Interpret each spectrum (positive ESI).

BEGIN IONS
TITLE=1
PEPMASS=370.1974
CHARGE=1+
116.0707 152 C5H10NO2+
144.1020 146 C7H14NO2+
183.1130 904 C9H15N2O2+
209.1287 168 C11H17N2O2+
211.1077 321 C10H15N2O3+
239.1028 999 C11H15N2O4+
255.0791 204
255.1343 156 C12H19N2O4+
256.0817 123 C11H14NO6+
268.1182 139 C13H18NO5+
273.1447 570 C12H21N2O5+ (C5H7NO lost)
301.0306 261
312.1919 116 C15H26N3O4+ (C2H2O2 lost)
327.1557 121 C15H23N2O6+ (C2H5N lost)
329.0256 214
329.0795 188
352.1868 105 C17H26N3O5+ (H2O lost)
370.1975 707 C17H28N3O6+ precursor
END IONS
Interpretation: Ion C17H28N3O6+, likely [M+H]+ of C17H27N3O6; structure open. RT 1.8 min.

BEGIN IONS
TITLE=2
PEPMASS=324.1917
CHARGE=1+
128.0706 99 C6H10NO2+
153.1387 803 C9H17N2+
154.1419 47
181.1335 728 C10H17N2O+
182.1370 52
209.1285 999 C11H17N2O2+
210.1321 80
227.1391 82 C11H19N2O3+ (C5H7NO lost)
324.1902 68 C16H26N3O4+ precursor
END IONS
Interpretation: Ion C16H26N3O4+, likely [M+H]+ of C16H25N3O4; structure open. Likely class: Carboxylic acids and derivatives. RT 1.9 min.

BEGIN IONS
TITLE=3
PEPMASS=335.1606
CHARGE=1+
107.0492 33
112.0758 110 C6H10NO+
124.0758 29
142.0864 999 C7H12NO2+
143.0897 37
152.0708 427 C8H10NO2+
192.1021 46 C11H14NO2+
206.0563 40
220.0971 35
221.0923 82 C11H13N2O3+
229.1550 164
238.1076 275 C12H16NO4+ (C5H7NO lost)
263.1394 113 C14H19N2O3+ (C3H4O2 lost)
289.1549 44 C16H21N2O3+ (CH2O2 lost)
305.1498 132 C16H21N2O4+ (CH2O lost)
317.1500 433 C17H21N2O4+ (H2O lost)
318.1533 45
335.1605 942 C17H23N2O5+ precursor
END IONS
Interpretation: Ion C17H23N2O5+, likely [M+H]+ of C17H22N2O5; structure open. Likely class: Carboxylic acids and derivatives. RT 2.1 min.

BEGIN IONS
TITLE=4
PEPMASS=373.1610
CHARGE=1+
116.0707 155 C5H10NO2+
120.0656 352 C4H10NO3+
132.1020 104 C6H14NO2+
152.0708 275 C8H10NO2+
164.1071 147 C10H14NO+
180.1020 124 C10H14NO2+
182.1178 499 C10H16NO2+
194.1178 142 C11H16NO2+
198.0762 158 C9H12NO4+
208.0972 151 C11H14NO3+
225.1236 237 C11H17N2O3+
226.1076 999 C11H16NO4+
229.1184 136 C10H17N2O4+
240.1232 176 C12H18NO4+
256.0818 111 C11H14NO6+
270.1332 118 C13H20NO5+
293.1499 160 C15H21N2O4+ (CH4O4 lost)
309.1444 131 C15H21N2O5+ (CH2O2 + H2O lost)
END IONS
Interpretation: Ion C16H25N2O8+, likely [M+H]+ of C16H24N2O8; structure open. RT 2.3 min.

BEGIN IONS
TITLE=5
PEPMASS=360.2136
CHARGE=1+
102.0551 74 C4H8NO2+
116.0707 107 C5H10NO2+
118.0863 110 C5H12NO2+
129.1022 72 C6H13N2O+
130.0500 66 C5H8NO3+
146.0602 68 C9H8NO+
148.0605 219 C5H10NO4+
158.0966 216 C11H12N+
185.1650 999 C10H21N2O+
186.1125 97 C9H16NO3+
186.1684 76
197.1285 131 C10H17N2O2+
201.1236 89 C9H17N2O3+
202.1075 86 C9H16NO4+
213.1600 338 C11H21N2O2+
215.1393 204 C10H19N2O3+
247.1290 207 C10H19N2O5+
343.0930 184
END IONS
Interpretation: Ion C16H30N3O6+, likely [M+H]+ of C16H29N3O6; structure open. RT 2.1 min.

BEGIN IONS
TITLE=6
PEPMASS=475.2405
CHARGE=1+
102.0550 127 C4H8NO2+
201.1235 149 C9H17N2O3+
215.1029 421 C9H15N2O4+
217.0822 194 C8H13N2O5+
229.1188 88 C10H17N2O4+
229.1550 130 C11H21N2O3+
243.1341 247 C11H19N2O4+
245.0770 999 C9H13N2O6+
247.1291 214 C10H19N2O5+
298.1403 84 C13H20N3O5+
316.1505 391 C13H22N3O6+
326.1354 99 C14H20N3O6+
344.1455 426 C14H22N3O7+
358.1612 182 C15H24N3O7+
362.1558 82 C14H24N3O8+
376.1721 247 C15H26N3O8+ (C5H9NO lost)
411.2235 90 C19H31N4O6+ (CH2O2 + H2O lost)
475.2415 156 C20H35N4O9+ precursor
END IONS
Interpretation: Ion C20H35N4O9+, likely [M+H]+ of C20H34N4O9; structure open. RT 1.7 min.

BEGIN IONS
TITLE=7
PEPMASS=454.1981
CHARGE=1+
116.0707 63 C5H10NO2+
136.0758 448 C8H10NO+
137.0791 24
148.0758 360 C9H10NO+
167.1544 38
194.0815 66 C10H12NO3+
195.1494 32
217.1338 999 C13H17N2O+
218.1374 81
223.1443 144 C12H19N2O2+
245.1287 583 C14H17N2O2+
246.1324 52
273.1236 447 C15H17N2O3+
274.1271 50
291.1340 25
357.1448 437 C19H21N2O5+ (C5H7NO lost)
358.1483 66
454.1977 157 C24H28N3O6+ precursor
END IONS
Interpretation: Ion C24H28N3O6+, likely [M+H]+ of C24H27N3O6; structure open. RT 2.0 min.

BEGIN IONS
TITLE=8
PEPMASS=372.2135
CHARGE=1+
100.1122 138 C6H14N+
116.0707 87 C5H10NO2+
129.1024 34
130.0500 25
148.0605 81 C5H10NO4+
169.1701 552 C10H21N2+
170.1734 27
197.0921 48 C9H13N2O3+
197.1288 45 C10H17N2O2+
197.1650 999 C11H21N2O+
198.1686 73
215.1395 41 C10H19N2O3+
225.1600 297 C12H21N2O2+
226.1639 26
256.0821 69 C11H14NO6+
259.1292 117 C11H19N2O5+
311.1602 34
372.2119 48 C17H30N3O6+ precursor
END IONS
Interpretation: Ion C17H30N3O6+, likely [M+H]+ of C17H29N3O6; structure open. RT 2.0 min.

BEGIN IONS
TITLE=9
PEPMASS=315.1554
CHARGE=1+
101.0233 31
110.0601 24
116.0707 114 C5H10NO2+
130.0653 21
170.0813 999 C8H12NO3+
171.0845 44
172.1333 53 C9H18NO2+
173.1286 66 C8H17N2O2+
198.0762 905 C9H12NO4+
199.0795 46
201.1235 32
215.1395 20
252.0868 34
270.0977 68 C12H16NO6+ (C2H7N lost)
270.1232 22
297.1447 166 C14H21N2O5+ (H2O lost)
298.1185 31
315.1556 27 C14H23N2O6+ precursor
END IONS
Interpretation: Ion C14H23N2O6+, likely [M+H]+ of C14H22N2O6; structure open. RT 2.0 min.
Candidates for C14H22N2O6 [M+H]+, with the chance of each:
- 0.21 CC(C)C(NC(=O)C1CCCN1C(=O)CCC(=O)O)C(=O)O (in silico)
- 0.79 other

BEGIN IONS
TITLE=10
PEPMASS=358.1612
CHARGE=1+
103.0390 262 C4H7O3+
116.0706 237 C5H10NO2+
132.1019 941 C6H14NO2+
180.1132 191 C9H14N3O+
181.0608 391 C8H9N2O3+
194.1176 183 C11H16NO2+
201.1235 208 C9H17N2O3+
209.0558 999 C9H9N2O4+
211.1078 294 C10H15N2O3+
220.0969 199 C12H14NO3+
226.1187 875 C10H16N3O3+
227.0664 583 C9H11N2O5+
238.1076 800 C12H16NO4+
247.1290 410 C10H19N2O5+
266.1504 222 C13H20N3O3+ (C2H4O4 lost)
294.1453 719 C14H20N3O4+ (CH2O2 + H2O lost)
295.1289 181 C14H19N2O5+ (CH5NO2 lost)
312.1559 524 C14H22N3O5+ (CH2O2 lost)
END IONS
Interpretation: Ion C15H24N3O7+, likely [M+H]+ of C15H23N3O7; structure open. RT 2.0 min.

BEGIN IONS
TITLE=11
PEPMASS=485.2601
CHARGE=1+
116.0707 28
129.0659 74 C5H9N2O2+
132.1019 157 C6H14NO2+
189.0759 22
197.1285 999 C10H17N2O2+
198.1319 61
225.1236 253 C11H17N2O3+
229.1548 27
243.1341 911 C11H19N2O4+
244.1377 68
256.0816 58 C11H14NO6+
442.3021 20
END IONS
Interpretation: Ion formula C22H37N4O8+; adduct and structure open. RT 1.9 min.

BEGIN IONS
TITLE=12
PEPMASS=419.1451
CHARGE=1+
120.0809 24
136.0758 52 C8H10NO+
166.0865 981 C9H12NO2+
167.0898 60
182.0812 28
210.0763 999 C10H12NO4+
211.0797 58
231.1131 45 C13H15N2O2+
277.1186 44 C14H17N2O4+
278.1027 26
329.1500 94 C18H21N2O4+ (C2H2O4 lost)
373.1398 34
375.1555 488 C19H23N2O6+ (CO2 lost)
376.1604 72
419.1451 44 C20H23N2O8+ precursor
END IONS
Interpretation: Ion formula probably C20H23N2O8+. RT 2.3 min.

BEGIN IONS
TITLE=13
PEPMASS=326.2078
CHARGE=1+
116.0707 196 C5H10NO2+
136.0758 72 C8H10NO+
153.1387 29
181.1337 28
183.1493 999 C10H19N2O+
184.1527 58
209.1286 38
211.1442 452 C11H19N2O2+
212.1479 28
213.1235 41 C10H17N2O3+
229.1549 58 C11H21N2O3+ (C5H7NO lost)
326.2076 28 C16H28N3O4+ precursor
END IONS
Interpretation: Ion C16H28N3O4+, likely [M+H]+ of C16H27N3O4; structure open. RT 1.8 min.
Candidates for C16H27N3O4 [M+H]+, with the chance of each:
- 0.47 Pro-Ile-Pro, CCC(C)C(NC(=O)C1CCCN1)C(=O)N1CCCC1C(=O)O
- 0.14 Pro-Leu-Pro, CC(C)CC(NC(=O)C1CCCN1)C(=O)N1CCCC1C(=O)O
- 0.39 other

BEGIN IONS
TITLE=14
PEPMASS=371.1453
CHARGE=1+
116.0707 84 C5H10NO2+
129.1023 89 C6H13N2O+
139.0757 51 C8H11O2+
167.1545 155 C10H19N2+
187.0713 46 C7H11N2O4+
189.0870 273 C7H13N2O4+
195.1493 154 C11H19N2O+
210.0760 81 C10H12NO4+
223.1443 127 C12H19N2O2+
224.1283 584 C12H18NO3+
240.1344 73
268.1181 999 C13H18NO5+
269.1222 86
273.1450 62 C12H21N2O5+ (C4H2O3 lost)
325.1397 128 C15H21N2O6+ (CH2O2 lost)
327.1553 650 C15H23N2O6+ (CO2 lost)
328.1584 69
371.1455 84 C16H23N2O8+ precursor
END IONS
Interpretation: Ion formula probably C16H23N2O8+. RT 1.6 min.

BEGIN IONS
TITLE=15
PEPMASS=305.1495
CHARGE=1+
112.0758 999 C6H10NO+
113.0792 36
116.0707 90 C5H10NO2+
120.0809 48 C8H10N+
128.1071 60 C7H14NO+
146.0813 46 C6H12NO3+
159.0919 56 C10H11N2+
188.0708 384 C11H10NO2+
189.0742 88
205.0974 398 C11H13N2O2+
206.1010 109
208.0970 176 C11H14NO3+ (C5H7NO lost)
259.1444 132 C15H19N2O2+ (CH2O2 lost)
263.1393 137 C14H19N2O3+ (C2H2O lost)
264.1427 52
265.1162 227
287.1393 79 C16H19N2O3+ (H2O lost)
305.1488 455 C16H21N2O4+ precursor
END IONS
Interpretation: Ion C16H21N2O4+, likely [M+H]+ of C16H20N2O4; structure open. RT 2.1 min.
Candidates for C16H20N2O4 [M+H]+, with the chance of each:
- 0.21 CC(=O)N1CCCC1C(=O)NC(Cc1ccccc1)C(=O)O
- 0.79 other

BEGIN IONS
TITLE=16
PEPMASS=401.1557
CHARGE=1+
102.0551 252 C4H8NO2+
112.0758 91 C6H10NO+
116.0707 92 C5H10NO2+
128.1071 92 C7H14NO+
130.0500 182 C5H8NO3+
140.0707 113 C7H10NO2+
148.0606 355 C5H10NO4+
164.1072 802 C10H14NO+
180.1021 170 C10H14NO2+
182.1178 437 C10H16NO2+
208.0970 383 C11H14NO3+
222.1129 134 C12H16NO3+
226.1077 999 C11H16NO4+
227.1112 82
227.1758 108
243.1344 91 C11H19N2O4+
265.1551 147 C14H21N2O3+
293.1500 196 C15H21N2O4+
END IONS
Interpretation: Ion C17H25N2O9+, likely [M+H]+ of C17H24N2O9; structure open. RT 2.2 min.

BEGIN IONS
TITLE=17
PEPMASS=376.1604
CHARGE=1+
103.0390 110 C4H7O3+
112.0758 215 C6H10NO+
139.0391 169 C7H7O3+
148.0605 129 C5H10NO4+
167.0341 154 C8H7O4+
174.1127 135 C8H16NO3+
194.1177 603 C11H16NO2+
200.1282 169 C10H18NO3+
220.0972 211
238.1077 999 C12H16NO4+
240.1234 141 C12H18NO4+
256.1182 288 C12H18NO5+
259.0817 204 C11H15O7+
284.1133 153 C13H18NO6+ (C3H8O3 lost)
312.1446 206 C15H22NO6+ (CH2O2 + H2O lost)
313.1073 112
314.1602 336 C15H24NO6+ (CH2O3 lost)
358.1501 649 C16H24NO8+ (H2O lost)
END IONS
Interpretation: Ion formula C16H26NO9+; adduct and structure open. RT 2.3 min.

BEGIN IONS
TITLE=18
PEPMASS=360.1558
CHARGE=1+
116.0707 66 C5H10NO2+
132.1019 46 C6H14NO2+
148.0605 86 C5H10NO4+
158.0966 999 C11H12N+
159.1000 75
168.0809 66 C12H10N+
170.0965 73 C12H12N+
184.0758 77 C12H10NO+
185.0558 177 C7H9N2O4+
185.1075 155 C12H13N2+
189.1235 50 C8H17N2O3+
196.0758 84 C13H10NO+
203.0665 78 C7H11N2O5+
216.1234 65 C10H18NO4+
325.1760 70
343.0932 81
343.1289 158 C18H19N2O5+ (NH3 lost)
360.1536 84 C18H22N3O5+ precursor
END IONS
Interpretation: Ion C18H22N3O5+, likely [M+H]+ of C18H21N3O5; structure open. RT 1.8 min.
Candidates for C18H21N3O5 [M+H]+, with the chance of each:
- 0.14 CC1NC(C(=O)NC(CCC(=O)O)C(=O)O)Cc2c1[nH]c1ccccc21 (in silico)
- 0.86 other

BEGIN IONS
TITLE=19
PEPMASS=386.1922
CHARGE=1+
110.0713 764 C5H8N3+
166.0865 161 C9H12NO2+
181.1336 238 C10H17N2O+
210.0762 411 C10H12NO4+
212.0917 373 C10H14NO4+
212.1029 240 C9H14N3O3+
227.1392 565 C11H19N2O3+
230.1135 288 C9H16N3O4+
243.1344 199 C11H19N2O4+
248.1396 518 C13H18N3O2+
271.1109 209
276.1347 160 C14H18N3O3+
294.1451 173 C14H20N3O4+ (C3H8O3 lost)
342.2023 215 C16H28N3O5+ (CO2 lost)
345.1111 223
350.1714 979 C17H24N3O5+ (2 H2O lost)
368.1819 999 C17H26N3O6+ (H2O lost)
386.1913 297 C17H28N3O7+ precursor
END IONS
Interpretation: Ion C17H28N3O7+, likely [M+H]+ of C17H27N3O7; structure open. RT 1.9 min.

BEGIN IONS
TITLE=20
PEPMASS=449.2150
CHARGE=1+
112.0870 47 C5H10N3+
116.0707 58 C5H10NO2+
141.1022 132 C7H13N2O+
147.1129 36 C6H15N2O2+
153.0659 36 C7H9N2O2+
183.1243 121 C8H15N4O+
189.0762 39 C8H13O5+
223.1192 35 C10H15N4O2+
249.1237 121 C13H17N2O3+
258.1565 205 C10H20N5O3+
302.1461 85 C11H20N5O5+
341.1343 62 C13H19N5O6+•
346.1765 107 C18H24N3O4+
388.1984 181 C19H26N5O4+ (CH3NO2 lost)
405.2249 599 C19H29N6O4+ (CO2 lost)
406.2281 102
415.1715 79 C19H23N6O5+ (CH6O lost)
449.2147 999 C20H29N6O6+ precursor
END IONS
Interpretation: Ion C20H29N6O6+, likely [M+H]+ of C20H28N6O6; structure open. RT 1.7 min.

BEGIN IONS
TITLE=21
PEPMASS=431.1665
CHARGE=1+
102.0551 230 C4H8NO2+
114.0551 149 C5H8NO2+
116.0706 167 C5H10NO2+
182.1178 542 C10H16NO2+
184.0971 340 C9H14NO3+
187.0603 441 C8H11O5+
212.0919 226 C10H14NO4+
238.1077 312 C12H16NO4+
256.1183 999 C12H18NO5+
267.1093 179 C13H17NO5+•
271.1291 147 C12H19N2O5+
284.1137 574 C13H18NO6+
300.2031 294
323.1239 144 C15H19N2O6+
339.1549 186 C16H23N2O6+ (C2H4O4 lost)
341.1344 384 C15H21N2O7+ (C3H6O3 lost)
367.1504 569 C17H23N2O7+ (CH2O2 + H2O lost)
385.1612 259 C17H25N2O8+ (CH2O2 lost)
END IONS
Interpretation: Ion formula probably C18H27N2O10+. RT 2.3 min.

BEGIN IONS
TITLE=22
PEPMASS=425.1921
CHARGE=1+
112.0757 535 C6H10NO+
136.0758 117 C8H10NO+
166.0864 75 C9H12NO2+
196.0969 39
215.1393 56 C10H19N2O3+
232.1181 69 C10H18NO5+
249.1598 58 C14H21N2O2+
263.1392 437 C14H19N2O3+
287.1393 45 C16H19N2O3+
292.1176 39
305.1497 999 C16H21N2O4+
306.1533 91
328.1390 49 C15H22NO7+ (C5H7NO lost)
341.1499 54 C19H21N2O4+ (CH8O4 lost)
389.1710 742 C20H25N2O6+ (2 H2O lost)
390.1741 102
407.1792 44
425.1913 454 C20H29N2O8+ precursor
END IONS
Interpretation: Ion C20H29N2O8+, likely [M+H]+ of C20H28N2O8; structure open. Likely class: Carboxylic acids and derivatives. RT 1.9 min.

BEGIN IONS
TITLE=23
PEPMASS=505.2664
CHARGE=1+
116.0707 325 C5H10NO2+
120.0809 132 C8H10N+
132.1020 62 C6H14NO2+
136.0758 36
197.1286 132 C10H17N2O2+
235.1444 35
243.1342 167 C11H19N2O4+
259.0818 38
263.1393 999 C14H19N2O3+
264.1428 88
END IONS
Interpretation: Ion formula C25H37N4O7+; adduct and structure open. RT 2.1 min.

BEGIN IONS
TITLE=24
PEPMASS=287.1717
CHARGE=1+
112.0870 81 C5H10N3+
116.0707 51 C5H10NO2+
128.0819 20 C5H10N3O+
132.0656 117 C5H10NO3+
132.1020 22 C6H14NO2+
156.0769 35 C6H10N3O2+
174.0875 106 C6H12N3O3+
175.1191 30 C6H15N4O2+
181.1337 20 C10H17N2O+
184.1334 35 C10H18NO2+
197.1288 22 C10H17N2O2+ (C2H6N2O2 lost)
199.1350 20
227.1393 136 C11H19N2O3+ (CH4N2O lost)
228.1233 93 C11H18NO4+ (CH5N3 lost)
245.1391 19
269.0876 29
269.1614 21 C12H21N4O3+ (H2O lost)
287.1717 999 C12H23N4O4+ precursor
END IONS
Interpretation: Ion C12H23N4O4+, likely [M+H]+ of C12H22N4O4; structure open. Likely class: Carboxylic acids and derivatives. RT 2.1 min.

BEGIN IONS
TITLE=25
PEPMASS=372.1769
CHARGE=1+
102.0551 281 C4H8NO2+
116.0707 100 C5H10NO2+
129.0658 34
129.1023 29
130.0500 324 C5H8NO3+
141.0659 41 C6H9N2O2+
148.0605 999 C5H10NO4+
158.0966 85 C11H12N+
197.1286 683 C10H17N2O2+
198.1322 32
210.0760 53 C10H12NO4+
212.0919 41 C10H14NO4+
225.1236 110 C11H17N2O3+
228.0868 83 C10H14NO5+
256.0818 143 C11H14NO6+
257.0850 39
325.1396 125 C15H21N2O6+ (CH5NO lost)
326.1430 37
END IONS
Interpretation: Ion C16H26N3O7+, likely [M+H]+ of C16H25N3O7; structure open. Likely class: Polypeptides. RT 1.8 min.
Candidates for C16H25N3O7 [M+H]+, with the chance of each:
- 0.11 CC(C)CC(NC(=O)C1CCC(=O)N1)C(=O)NC(CCC(=O)O)C(=O)O (in silico)
- 0.03 CCC(C)C(NC(=O)C1CCC(=O)N1)C(=O)NC(CCC(=O)O)C(=O)O (in silico)
- 0.86 other

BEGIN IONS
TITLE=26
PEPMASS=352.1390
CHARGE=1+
103.0391 217 C4H7O3+
107.0492 167 C7H7O+
116.0707 156 C5H10NO2+
126.0550 219 C6H8NO2+
136.0758 839 C8H10NO+
173.1285 825
174.1319 499
182.0813 191 C9H12NO3+
194.0812 237 C10H12NO3+
201.1231 185
220.1198 155
221.0811 161 C12H13O4+
221.0954 202 C16H13O+
228.0873 160 C10H14NO5+
232.0970 776 C13H14NO3+
246.0973 999 C10H16NO6+
288.1445 239
352.1395 584 C17H22NO7+ precursor
END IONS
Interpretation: Ion formula C17H22NO7+; adduct and structure open. Likely class: Carboxylic acids and derivatives. RT 1.9 min.

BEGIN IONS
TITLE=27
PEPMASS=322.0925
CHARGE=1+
107.0492 832 C7H7O+
113.0234 196 C5H5O3+
119.0493 219 C8H7O+
123.0441 377 C7H7O2+
135.0679 189 C8H9NO+•
136.0758 425 C8H10NO+
147.0442 309 C9H7O2+
165.0548 976 C9H9O3+
170.0450 268 C7H8NO4+
174.0875 248
182.0814 305 C9H12NO3+
212.0707 208 C13H10NO2+
214.0864 624 C13H12NO2+
230.0815 999 C13H12NO3+ (C2H4O4 lost)
248.0920 344 C13H14NO4+ (C2H2O3 lost)
258.0765 433 C14H12NO4+ (CH2O2 + H2O lost)
261.1235 279
276.0870 803 C14H14NO5+ (CH2O2 lost)
END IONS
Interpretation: Ion formula C15H16NO7+; adduct and structure open. Likely class: Carboxylic acids and derivatives. RT 2.3 min.

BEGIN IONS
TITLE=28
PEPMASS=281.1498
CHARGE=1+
108.0809 13 C7H10N+
120.0810 22 C8H10N+
121.0761 129 C7H9N2+
122.0601 12 C7H8NO+
122.0839 25
123.0917 28 C7H11N2+
136.0759 17 C8H10NO+
142.0863 32 C7H12NO2+
152.0707 19 C8H10NO2+
174.1281 26 C12H16N+
189.1386 13 C12H17N2+ (C2H4O4 lost)
191.1544 133 C12H19N2+ (C2H2O4 lost)
193.1701 134 C12H21N2+ (C2O4 lost)
194.1733 12
235.1444 263 C13H19N2O2+ (CH2O2 lost)
236.1479 25
237.1600 125 C13H21N2O2+ (CO2 lost)
281.1499 999 C14H21N2O4+ precursor
END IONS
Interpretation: Ion C14H21N2O4+, likely [M+H]+ of C14H20N2O4; structure open. Likely class: Carboxylic acids and derivatives. RT 2.1 min.

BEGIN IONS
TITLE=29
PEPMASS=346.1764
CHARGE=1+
110.0714 51 C5H8N3+
112.0757 50 C6H10NO+
116.0707 58 C5H10NO2+
120.0809 447 C8H10N+
132.0808 566 C9H10N+
132.1019 45 C6H14NO2+
187.1078 321 C8H15N2O3+
201.1241 315 C9H17N2O3+
201.1386 999 C13H17N2+
202.1421 112
215.1029 69 C9H15N2O4+
229.1338 433 C14H17N2O+
247.1291 57
249.1236 845 C13H17N2O3+ (C5H7NO lost)
250.1272 80
257.1287 423 C15H17N2O2+ (C3H7NO2 lost)
305.1498 57 C16H21N2O4+ (C2H3N lost)
346.1764 409 C18H24N3O4+ precursor
END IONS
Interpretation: C18H24N3O4+ fits the precursor and fragments; [M+H]+ of C18H23N3O4. Structure not assigned. RT 2.0 min.

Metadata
Species: Pseudomonas sp. GM74
Instrument: Q Exactive
Material: culture supernatant
Method: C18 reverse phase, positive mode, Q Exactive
Medium: R2A
Extract: methanol-water (1:1)
Strain: Pseudomonas sp. GM74
Project: Populus trees 153 microbial isolates
Tags: Populus tree, Plant-microbiome
